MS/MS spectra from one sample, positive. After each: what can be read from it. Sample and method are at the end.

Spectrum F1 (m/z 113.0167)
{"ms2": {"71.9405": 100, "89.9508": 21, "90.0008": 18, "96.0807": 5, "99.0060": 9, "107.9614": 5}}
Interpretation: Unassigned. Retention 260 s.

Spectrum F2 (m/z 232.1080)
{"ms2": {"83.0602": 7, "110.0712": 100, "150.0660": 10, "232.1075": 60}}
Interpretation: Ion formula C12H14N3O2+; adduct and structure open. (p = 0.99). Retention 570 s.
Assigned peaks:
- 83.0602 C4H7N2+
- 110.0712 C5H8N3+
- 150.0660 C7H8N3O+
- 232.1075 C12H14N3O2+ precursor

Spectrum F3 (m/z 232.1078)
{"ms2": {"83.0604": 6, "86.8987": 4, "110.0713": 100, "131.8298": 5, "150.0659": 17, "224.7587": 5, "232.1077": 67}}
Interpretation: Ion formula C12H14N3O2+; adduct and structure open. (p = 0.99). Retention 593 s.
Assigned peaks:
- 83.0604 C4H7N2+
- 110.0713 C5H8N3+
- 150.0659 C7H8N3O+
- 232.1077 C12H14N3O2+ precursor

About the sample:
Source given for the study: environmental samples
Instrument: Q Exactive
Sample: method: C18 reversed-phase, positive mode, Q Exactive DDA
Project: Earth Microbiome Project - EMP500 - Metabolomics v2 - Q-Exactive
